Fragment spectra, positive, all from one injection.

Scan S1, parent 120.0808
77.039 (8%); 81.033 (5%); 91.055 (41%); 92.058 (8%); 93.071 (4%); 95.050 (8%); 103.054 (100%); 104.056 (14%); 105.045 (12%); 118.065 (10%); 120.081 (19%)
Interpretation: The ion is C8H10N+. (p = 1.00). Retention time: 29 s.
Peak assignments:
- 77.039 C6H5+ (C2H5N lost)
- 91.055 C7H7+ (CH3N lost)
- 103.054 C8H7+ (NH3 lost)
- 120.081 C8H10N+ precursor

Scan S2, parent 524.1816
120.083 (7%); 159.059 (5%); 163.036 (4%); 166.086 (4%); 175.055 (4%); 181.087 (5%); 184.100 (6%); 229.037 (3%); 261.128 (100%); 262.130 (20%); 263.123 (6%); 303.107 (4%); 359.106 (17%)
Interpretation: Unassigned. Retention time: 32 s.

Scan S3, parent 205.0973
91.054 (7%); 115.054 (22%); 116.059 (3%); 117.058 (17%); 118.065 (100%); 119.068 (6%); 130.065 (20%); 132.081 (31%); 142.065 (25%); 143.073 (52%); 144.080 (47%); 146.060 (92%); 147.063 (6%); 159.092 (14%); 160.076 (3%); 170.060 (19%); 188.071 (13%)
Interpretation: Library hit: Tryptophan; C11H12N2O2; [M+H]+; NC(Cc1c[nH]c2ccccc12)C(=O)O. (Organoheterocyclic compounds > Indoles and derivatives). Retention time: 51 s.
Peak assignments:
- 91.054 C7H7+
- 115.054 C9H7+ (C2H6N2O2 lost)
- 117.058 C8H7N+•
- 118.065 C8H8N+ (piece *c1c[nH]c2ccccc12)
- 130.065 C9H8N+ indolylmethyl (quinolinium)
- 132.081 C9H10N+ (piece *Cc1c[nH]c2ccccc12)
- 142.065 C10H8N+ (CH5NO2 lost)
- 143.073 C10H9N+•
- 144.080 C10H10N+ (CH3NO2 lost)
- 146.060 C9H8NO+ (C2H5NO lost)
- 159.092 C10H11N2+ tryptophan immonium
- 170.060 C11H8NO+ (H2O + NH3 lost)
- 188.071 C11H10NO2+ (NH3 lost)

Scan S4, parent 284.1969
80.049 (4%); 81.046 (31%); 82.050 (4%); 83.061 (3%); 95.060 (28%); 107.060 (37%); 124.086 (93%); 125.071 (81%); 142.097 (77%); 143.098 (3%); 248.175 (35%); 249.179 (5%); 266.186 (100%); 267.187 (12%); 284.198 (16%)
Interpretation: C14H26N3O3+; most likely C14H25N3O3 as [M+H]+. No structure assigned. (p = 1.00). Retention time: 51 s.
Structure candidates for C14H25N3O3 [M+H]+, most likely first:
- CCCCCC(O)CC(=O)NC(CO)Cc1cnc[nH]1 (in silico): 7%
- CCC(O)CCCCC(=O)NC(CO)Cc1cnc[nH]1 (in silico): 3%
- O=C(CCCCCCCO)NC(CO)Cc1cnc[nH]1 (in silico): 3%
- none of these: 87%
Peak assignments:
- 81.046 C4H5N2+
- 95.060 C5H7N2+
- 107.060 C6H7N2+
- 124.086 C6H10N3+
- 125.071 C6H9N2O+
- 142.097 C6H12N3O+
- 248.175 C14H22N3O+ (2 H2O lost)
- 266.186 C14H24N3O2+ (H2O lost)
- 284.198 C14H26N3O3+ precursor

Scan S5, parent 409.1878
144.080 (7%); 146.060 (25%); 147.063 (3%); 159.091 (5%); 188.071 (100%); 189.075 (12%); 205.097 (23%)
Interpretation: The ion is C22H25N4O4+. Class: Indoles and derivatives. (p = 0.99). Retention time: 53 s.
Structure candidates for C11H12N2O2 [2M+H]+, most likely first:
- Tryptophan, NC(Cc1c[nH]c2ccccc12)C(=O)O: 30%
- none of these: 70%
Peak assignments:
- 144.080 C10H10N+
- 146.060 C9H8NO+
- 159.091 C10H11N2+
- 188.071 C11H10NO2+
- 205.097 C11H13N2O2+

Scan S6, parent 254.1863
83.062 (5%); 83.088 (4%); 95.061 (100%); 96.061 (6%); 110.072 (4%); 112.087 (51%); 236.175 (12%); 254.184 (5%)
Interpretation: C13H24N3O2+; most likely C13H23N3O2 as [M+H]+. No structure assigned. Class: Fatty Acyls. (p = 0.99). Retention time: 70 s.
Structure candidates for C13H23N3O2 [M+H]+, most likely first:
- CCCCCC(O)CC(=O)NCCc1cnc[nH]1 (in silico): 13%
- none of these: 87%
Peak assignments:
- 95.061 C5H7N2+
- 110.072 C5H8N3+
- 112.087 C5H10N3+
- 236.175 C13H22N3O+ (H2O lost)
- 254.184 C13H24N3O2+ precursor

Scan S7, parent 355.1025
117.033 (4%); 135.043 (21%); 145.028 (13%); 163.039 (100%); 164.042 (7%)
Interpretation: Chlorogenic Acid, C16H18O9, [M+H]+, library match (level 2). SMILES O=C(C=Cc1ccc(O)c(O)c1)OC1CC(O)(C(=O)O)CC(O)C1O Ambiguous: Cryptochlorogenic acid (O=C(C=Cc1ccc(O)c(O)c1)OC1C(O)CC(O)(C(=O)O)CC1O) fits too. (Organic oxygen compounds / Organooxygen compounds). Retention time: 125 s.
Peak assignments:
- 117.033 C8H5O+
- 135.043 C8H7O2+
- 145.028 C9H5O2+
- 163.039 C9H7O3+

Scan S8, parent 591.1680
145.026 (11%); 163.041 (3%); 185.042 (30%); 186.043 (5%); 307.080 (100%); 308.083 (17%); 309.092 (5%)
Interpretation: The ion is C26H32NaO14+. (p = 0.96). Retention time: 126 s.
Peak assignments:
- 145.026 C7H6NaO2+
- 185.042 C6H10NaO5+
- 309.092 C22H13O2+

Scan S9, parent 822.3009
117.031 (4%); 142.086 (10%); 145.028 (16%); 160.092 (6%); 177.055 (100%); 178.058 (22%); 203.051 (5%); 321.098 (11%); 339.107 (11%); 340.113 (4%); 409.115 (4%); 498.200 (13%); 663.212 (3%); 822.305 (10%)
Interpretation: No confident match or formula. Retention time: 170 s.

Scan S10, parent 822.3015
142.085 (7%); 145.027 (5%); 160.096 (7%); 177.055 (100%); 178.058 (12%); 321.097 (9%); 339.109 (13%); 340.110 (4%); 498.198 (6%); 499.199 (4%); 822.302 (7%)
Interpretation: Not annotated. Retention time: 172 s.

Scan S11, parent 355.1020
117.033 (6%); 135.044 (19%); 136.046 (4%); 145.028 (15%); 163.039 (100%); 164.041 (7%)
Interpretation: Chlorogenic Acid, C16H18O9, [M+H]+, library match (level 2). SMILES O=C(C=Cc1ccc(O)c(O)c1)OC1CC(O)(C(=O)O)CC(O)C1O Ambiguous: Cryptochlorogenic acid (O=C(C=Cc1ccc(O)c(O)c1)OC1C(O)CC(O)(C(=O)O)CC1O) fits too. Belongs to Organooxygen compounds. Retention time: 179 s.
Peak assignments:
- 117.033 C8H5O+
- 135.044 C8H7O2+
- 145.028 C9H5O2+
- 163.039 C9H7O3+

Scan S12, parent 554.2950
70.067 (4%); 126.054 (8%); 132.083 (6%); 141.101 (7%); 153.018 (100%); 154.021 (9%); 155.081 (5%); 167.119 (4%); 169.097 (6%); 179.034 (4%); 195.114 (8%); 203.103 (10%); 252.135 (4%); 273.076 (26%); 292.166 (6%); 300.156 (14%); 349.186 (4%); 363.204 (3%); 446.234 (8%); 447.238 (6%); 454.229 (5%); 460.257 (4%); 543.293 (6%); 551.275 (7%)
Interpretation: No confident match or formula. Retention time: 193 s.

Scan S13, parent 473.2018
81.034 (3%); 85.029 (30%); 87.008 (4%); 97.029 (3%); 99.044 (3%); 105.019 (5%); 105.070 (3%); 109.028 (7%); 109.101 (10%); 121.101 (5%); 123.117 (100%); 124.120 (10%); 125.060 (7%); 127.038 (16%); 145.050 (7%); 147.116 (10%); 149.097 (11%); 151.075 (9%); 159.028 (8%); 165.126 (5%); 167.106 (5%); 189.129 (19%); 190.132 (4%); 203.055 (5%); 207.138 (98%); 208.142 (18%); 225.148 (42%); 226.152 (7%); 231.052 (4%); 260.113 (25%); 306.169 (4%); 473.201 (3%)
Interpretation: C22H33O11+; most likely C22H32O11 as [M+H]+. No structure assigned. (p = 0.93). Retention time: 215 s.
Peak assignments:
- 85.029 C4H5O2+
- 105.019 C3H5O4+
- 109.028 C6H5O2+
- 109.101 C8H13+
- 121.101 C9H13+
- 123.117 C9H15+
- 125.060 C7H9O2+
- 127.038 C6H7O3+
- 145.050 C6H9O4+
- 147.116 C11H15+
- 151.075 C9H11O2+
- 159.028 C6H7O5+
- 167.106 C10H15O2+
- 203.055 C8H11O6+
- 207.138 C13H19O2+
- 225.148 C13H21O3+
- 473.201 C22H33O11+ precursor

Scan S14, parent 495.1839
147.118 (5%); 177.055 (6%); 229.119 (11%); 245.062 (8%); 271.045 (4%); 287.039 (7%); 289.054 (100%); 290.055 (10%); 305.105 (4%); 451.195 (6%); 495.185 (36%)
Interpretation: C22H32NaO11+; most likely C22H32O11 as [M+Na]+. No structure assigned. (p = 0.97). Retention time: 215 s.
Peak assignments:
- 147.118 C11H15+
- 177.055 C10H9O3+
- 229.119 C13H18NaO2+
- 245.062 C8H14NaO7+
- 289.054 C9H14NaO9+
- 451.195 C21H32NaO9+ (CO2 lost)
- 495.185 C22H32NaO11+ precursor

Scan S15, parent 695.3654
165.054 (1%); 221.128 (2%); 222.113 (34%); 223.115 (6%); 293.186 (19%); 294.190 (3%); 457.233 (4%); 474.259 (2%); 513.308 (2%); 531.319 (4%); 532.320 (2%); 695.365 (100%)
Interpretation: C37H51N4O9+; most likely C37H50N4O9 as [M+H]+. No structure assigned. Class: Phenols. (p = 0.99). Retention time: 221 s.
Structure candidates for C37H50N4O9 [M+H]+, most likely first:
- NCCCN(CCCCN(CCCNC(=O)CCc1ccc(O)c(O)c1)C(=O)CCc1ccc(O)c(O)c1)C(=O)CCc1ccc(O)c(O)c1: 19%
- O=C(CCc1ccc(O)c(O)c1)NCCCNCCCCN(CCCNC(=O)CCc1ccc(O)c(O)c1)C(=O)CCc1ccc(O)c(O)c1 (in silico): 19%
- none of these: 62%
Peak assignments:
- 221.128 C12H17N2O2+
- 222.113 C12H16NO3+
- 293.186 C16H25N2O3+
- 457.233 C25H33N2O6+
- 474.259 C25H36N3O6+
- 531.319 C28H43N4O6+
- 695.365 C37H51N4O9+ precursor

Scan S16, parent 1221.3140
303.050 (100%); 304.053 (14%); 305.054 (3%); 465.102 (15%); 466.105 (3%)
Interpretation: No confident match or formula. Retention time: 223 s.

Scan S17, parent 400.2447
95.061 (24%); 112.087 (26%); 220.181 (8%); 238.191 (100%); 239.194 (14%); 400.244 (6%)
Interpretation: C19H34N3O6+; most likely C19H33N3O6 as [M+H]+. No structure assigned. (p = 0.93). Retention time: 233 s.
Structure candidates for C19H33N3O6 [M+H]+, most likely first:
- CCCCCCCC(=O)NCCc1cncn1C1OC(CO)C(O)C(O)C1O (in silico): 18%
- none of these: 82%
Peak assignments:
- 95.061 C5H7N2+
- 112.087 C5H10N3+
- 220.181 C13H22N3+
- 238.191 C13H24N3O+
- 400.244 C19H34N3O6+ precursor

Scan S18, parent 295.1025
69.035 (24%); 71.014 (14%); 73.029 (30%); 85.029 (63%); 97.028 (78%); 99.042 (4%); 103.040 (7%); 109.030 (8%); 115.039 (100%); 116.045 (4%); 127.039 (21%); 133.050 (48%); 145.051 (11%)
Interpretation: The ion is C11H19O9+. (p = 1.00). Retention time: 241 s.
Peak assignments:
- 73.029 C3H5O2+
- 85.029 C4H5O2+
- 97.028 C5H5O2+
- 103.040 C4H7O3+
- 115.039 C5H7O3+
- 127.039 C6H7O3+
- 133.050 C5H9O4+

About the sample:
Source given for the study: food metagenome
Instrument: maXis
Material: food and beverage
Extract: ethanol
Method: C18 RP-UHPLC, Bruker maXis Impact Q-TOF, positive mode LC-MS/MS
Project: Global Foodomics dataset 3500
